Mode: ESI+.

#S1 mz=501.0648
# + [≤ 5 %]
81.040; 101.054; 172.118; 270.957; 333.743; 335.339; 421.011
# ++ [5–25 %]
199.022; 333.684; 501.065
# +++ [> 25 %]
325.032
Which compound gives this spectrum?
Likely formula C21H18O13 ([M+Na]+, ion C21H18NaO13+). Estimated probability 0.98. Retention 276 s.
Peak formulas, by exact mass: 199.022: C6H8NaO6+ | 270.957: C5H3O13+ | 325.032: C15H10NaO7+ | 501.065: C21H18NaO13+ precursor
Candidates for C21H18O13 [M+Na]+, with the chance of each: Quercetin-3-O-glucuronide, O=C(O)C1OC(Oc2c(-c3ccc(O)c(O)c3)oc3cc(O)cc(O)c3c2=O)C(O)C(O)C1O: 30% | O=C(O)C1OC(Oc2cc(O)cc3oc(-c4ccc(O)c(O)c4)c(O)c(=O)c23)C(O)C(O)C1O: 5% | not listed: 65%

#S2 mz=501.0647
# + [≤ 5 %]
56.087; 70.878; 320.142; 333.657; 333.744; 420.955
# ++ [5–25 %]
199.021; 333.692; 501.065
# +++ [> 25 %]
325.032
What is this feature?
Likely formula C21H18O13 ([M+Na]+, ion C21H18NaO13+). Estimated probability 0.98. Retention 277 s.
Peak formulas, by exact mass: 199.021: C6H8NaO6+ | 325.032: C15H10NaO7+ | 501.065: C21H18NaO13+ precursor
Candidates for C21H18O13 [M+Na]+, with the chance of each: Quercetin-3-O-glucuronide, O=C(O)C1OC(Oc2c(-c3ccc(O)c(O)c3)oc3cc(O)cc(O)c3c2=O)C(O)C(O)C1O: 30% | O=C(O)C1OC(Oc2cc(O)cc3oc(-c4ccc(O)c(O)c4)c(O)c(=O)c23)C(O)C(O)C1O: 5% | not listed: 65%

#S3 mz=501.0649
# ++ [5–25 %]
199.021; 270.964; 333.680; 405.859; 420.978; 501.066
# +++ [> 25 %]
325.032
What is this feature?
Likely formula C21H18O13 ([M+Na]+, ion C21H18NaO13+). Estimated probability 0.98. Retention 280 s.
Peak formulas, by exact mass: 199.021: C6H8NaO6+ | 325.032: C15H10NaO7+ | 501.066: C21H18NaO13+ precursor
Candidates for C21H18O13 [M+Na]+, with the chance of each: Quercetin-3-O-glucuronide, O=C(O)C1OC(Oc2c(-c3ccc(O)c(O)c3)oc3cc(O)cc(O)c3c2=O)C(O)C(O)C1O: 30% | O=C(O)C1OC(Oc2cc(O)cc3oc(-c4ccc(O)c(O)c4)c(O)c(=O)c23)C(O)C(O)C1O: 5% | not listed: 65%

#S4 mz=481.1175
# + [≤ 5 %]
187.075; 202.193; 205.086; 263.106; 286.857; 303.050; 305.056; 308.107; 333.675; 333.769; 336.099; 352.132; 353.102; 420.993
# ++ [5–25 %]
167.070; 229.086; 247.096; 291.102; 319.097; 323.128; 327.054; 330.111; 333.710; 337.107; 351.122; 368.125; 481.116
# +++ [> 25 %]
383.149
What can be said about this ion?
Ion formula C22H25O10S+; adduct and structure open. Estimated probability 0.96. Retention 305 s.
Peak formulas, by exact mass: 167.070: C9H11O3+ | 229.086: C14H13O3+ | 247.096: C14H15O4+ | 263.106: C18H15O2+ | 291.102: C19H15O3+ | 303.050: C15H11O7+ | 319.097: C20H15O4+ | 323.128: C20H19O4+ | 327.054: C14H15O7S+ | 330.111: C18H18O6+• | 337.107: C20H17O5+ | 351.122: C21H19O5+ | 353.102: C20H17O6+ | 368.125: C21H20O6+• | 383.149: C22H23O6+ | 481.116: C22H25O10S+ precursor

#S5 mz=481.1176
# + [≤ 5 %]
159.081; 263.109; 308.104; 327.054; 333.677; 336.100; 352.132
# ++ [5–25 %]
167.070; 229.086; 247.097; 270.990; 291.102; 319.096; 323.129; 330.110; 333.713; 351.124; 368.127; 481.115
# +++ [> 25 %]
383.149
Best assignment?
Ion formula C22H25O10S+; adduct and structure open. Estimated probability 0.96. Retention 305 s.
Peak formulas, by exact mass: 167.070: C9H11O3+ | 229.086: C14H13O3+ | 247.097: C14H15O4+ | 270.990: C10H7O7S+ | 291.102: C19H15O3+ | 319.096: C20H15O4+ | 323.129: C20H19O4+ | 327.054: C14H15O7S+ | 330.110: C18H18O6+• | 351.124: C21H19O5+ | 368.127: C21H20O6+• | 383.149: C22H23O6+ | 481.115: C22H25O10S+ precursor

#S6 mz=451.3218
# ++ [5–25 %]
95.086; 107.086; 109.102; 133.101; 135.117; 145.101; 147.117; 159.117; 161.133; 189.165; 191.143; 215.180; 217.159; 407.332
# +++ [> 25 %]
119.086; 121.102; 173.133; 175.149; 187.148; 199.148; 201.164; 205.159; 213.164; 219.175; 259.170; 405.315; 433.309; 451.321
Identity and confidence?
Ion formula C30H43O3+; adduct and structure open. Likely class: Prenol lipids. Estimated probability 1.00. Retention 338 s.
Peak formulas, by exact mass: 95.086: C7H11+ | 107.086: C8H11+ | 109.102: C8H13+ | 119.086: C9H11+ | 121.102: C9H13+ | 133.101: C10H13+ | 135.117: C10H15+ | 145.101: C11H13+ | 147.117: C11H15+ | 159.117: C12H15+ | 161.133: C12H17+ | 173.133: C13H17+ | 175.149: C13H19+ | 187.148: C14H19+ | 189.165: C14H21+ | 191.143: C13H19O+ | 199.148: C15H19+ | 201.164: C15H21+ | 205.159: C14H21O+ | 213.164: C16H21+ | 215.180: C16H23+ | 217.159: C15H21O+ | 219.175: C15H23O+ | 259.170: C17H23O2+ | 405.315: C29H41O+ | 407.332: C29H43O+ | 433.309: C30H41O2+ | 451.321: C30H43O3+ precursor

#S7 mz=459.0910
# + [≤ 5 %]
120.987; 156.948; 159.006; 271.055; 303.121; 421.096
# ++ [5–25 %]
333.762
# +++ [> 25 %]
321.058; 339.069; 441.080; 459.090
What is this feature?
Likely formula C20H20O11 ([M+Na]+, ion C20H20NaO11+). Estimated probability 0.99. Retention 343 s.
Peak formulas, by exact mass: 321.058: C13H14NaO8+ | 339.069: C13H16NaO9+ | 441.080: C20H18NaO10+ | 459.090: C20H20NaO11+ precursor

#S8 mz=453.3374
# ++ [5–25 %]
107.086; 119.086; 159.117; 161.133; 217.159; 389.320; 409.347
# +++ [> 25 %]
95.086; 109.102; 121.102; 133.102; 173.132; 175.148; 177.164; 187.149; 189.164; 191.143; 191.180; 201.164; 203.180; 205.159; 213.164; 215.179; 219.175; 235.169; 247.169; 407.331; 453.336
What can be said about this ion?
Ion formula C30H45O3+; adduct and structure open. Likely class: Prenol lipids. Estimated probability 1.00. Retention 351 s.
Peak formulas, by exact mass: 95.086: C7H11+ | 107.086: C8H11+ | 109.102: C8H13+ | 119.086: C9H11+ | 121.102: C9H13+ | 133.102: C10H13+ | 159.117: C12H15+ | 161.133: C12H17+ | 173.132: C13H17+ | 175.148: C13H19+ | 177.164: C13H21+ | 187.149: C14H19+ | 189.164: C14H21+ | 191.143: C13H19O+ | 191.180: C14H23+ | 201.164: C15H21+ | 203.180: C15H23+ | 205.159: C14H21O+ | 213.164: C16H21+ | 215.179: C16H23+ | 217.159: C15H21O+ | 219.175: C15H23O+ | 235.169: C15H23O2+ | 247.169: C16H23O2+ | 389.320: C29H41+ | 407.331: C29H43O+ | 409.347: C29H45O+ | 453.336: C30H45O3+ precursor

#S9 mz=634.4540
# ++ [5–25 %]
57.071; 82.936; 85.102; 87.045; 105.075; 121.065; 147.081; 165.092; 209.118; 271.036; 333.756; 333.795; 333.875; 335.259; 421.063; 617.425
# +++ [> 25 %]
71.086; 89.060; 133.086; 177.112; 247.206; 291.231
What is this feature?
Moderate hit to Nonoxynol-9, CCCCCCCCCc1ccc(OCCOCCOCCOCCOCCOCCOCCOCCOCCO)cc1; C33H60O10 as [M+NH4]+. The formula is firmer than the structure. Class: Benzenoids > Phenol ethers. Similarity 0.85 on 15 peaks. Retention 392 s.
Peak formulas, by exact mass: 57.071: C4H9+ | 71.086: C5H11+ | 85.102: C6H13+ | 87.045: C4H7O2+ | 89.060: C4H9O2+ | 121.065: C8H9O+ | 133.086: C6H13O3+ | 147.081: C10H11O+ | 165.092: C10H13O2+ | 177.112: C8H17O4+ | 209.118: C12H17O3+ | 247.206: C17H27O+ | 291.231: C19H31O2+ | 335.259: C21H35O3+ | 617.425: C33H61O10+

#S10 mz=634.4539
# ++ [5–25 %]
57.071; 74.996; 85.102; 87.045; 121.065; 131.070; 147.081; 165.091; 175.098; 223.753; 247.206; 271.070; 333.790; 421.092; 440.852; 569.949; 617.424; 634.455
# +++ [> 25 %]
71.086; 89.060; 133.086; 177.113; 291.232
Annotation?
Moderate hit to Nonoxynol-9, CCCCCCCCCc1ccc(OCCOCCOCCOCCOCCOCCOCCOCCOCCO)cc1; C33H60O10 as [M+NH4]+. The formula is firmer than the structure. (Benzenoids / Phenol ethers). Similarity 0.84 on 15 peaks. Retention 392 s.
Peak formulas, by exact mass: 57.071: C4H9+ | 71.086: C5H11+ | 85.102: C6H13+ | 87.045: C4H7O2+ | 89.060: C4H9O2+ | 121.065: C8H9O+ | 131.070: C6H11O3+ | 133.086: C6H13O3+ | 147.081: C10H11O+ | 165.091: C10H13O2+ | 177.113: C8H17O4+ | 247.206: C17H27O+ | 291.232: C19H31O2+ | 617.424: C33H61O10+ | 634.455: C33H64NO10+ precursor

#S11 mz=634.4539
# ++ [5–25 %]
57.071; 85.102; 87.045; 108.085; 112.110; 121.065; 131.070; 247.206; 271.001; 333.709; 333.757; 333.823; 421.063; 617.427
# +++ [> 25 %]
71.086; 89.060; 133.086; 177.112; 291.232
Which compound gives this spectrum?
Level 3: C33H60O10 | [M+NH4]+ | Nonoxynol-9 or isomer | CCCCCCCCCc1ccc(OCCOCCOCCOCCOCCOCCOCCOCCOCCO)cc1. (Benzenoids / Phenol ethers). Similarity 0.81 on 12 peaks. Retention 394 s.
Peak formulas, by exact mass: 57.071: C4H9+ | 71.086: C5H11+ | 85.102: C6H13+ | 87.045: C4H7O2+ | 89.060: C4H9O2+ | 121.065: C8H9O+ | 131.070: C6H11O3+ | 133.086: C6H13O3+ | 177.112: C8H17O4+ | 247.206: C17H27O+ | 291.232: C19H31O2+ | 617.427: C33H61O10+

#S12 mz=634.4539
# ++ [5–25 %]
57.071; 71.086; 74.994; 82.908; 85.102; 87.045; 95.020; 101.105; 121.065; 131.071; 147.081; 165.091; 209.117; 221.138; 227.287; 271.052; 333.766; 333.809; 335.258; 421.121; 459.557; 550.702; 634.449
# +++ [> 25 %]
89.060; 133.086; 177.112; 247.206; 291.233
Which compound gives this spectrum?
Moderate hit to Nonoxynol-9, CCCCCCCCCc1ccc(OCCOCCOCCOCCOCCOCCOCCOCCOCCO)cc1; C33H60O10 as [M+NH4]+. The formula is firmer than the structure. (Benzenoids > Phenol ethers). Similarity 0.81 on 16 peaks. Retention 394 s.
Peak formulas, by exact mass: 57.071: C4H9+ | 71.086: C5H11+ | 85.102: C6H13+ | 87.045: C4H7O2+ | 89.060: C4H9O2+ | 121.065: C8H9O+ | 131.071: C6H11O3+ | 133.086: C6H13O3+ | 147.081: C10H11O+ | 165.091: C10H13O2+ | 177.112: C8H17O4+ | 209.117: C12H17O3+ | 221.138: C10H21O5+ | 247.206: C17H27O+ | 291.233: C19H31O2+ | 335.258: C21H35O3+ | 634.449: C33H64NO10+ precursor

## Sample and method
Species: Melaleuca alternifolia
Instrument: Orbitrap Fusion
Study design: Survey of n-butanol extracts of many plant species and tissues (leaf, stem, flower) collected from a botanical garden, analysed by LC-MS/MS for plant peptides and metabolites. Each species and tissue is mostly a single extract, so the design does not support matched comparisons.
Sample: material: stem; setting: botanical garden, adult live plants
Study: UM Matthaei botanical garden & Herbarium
Tags: Plant peptides
Accession: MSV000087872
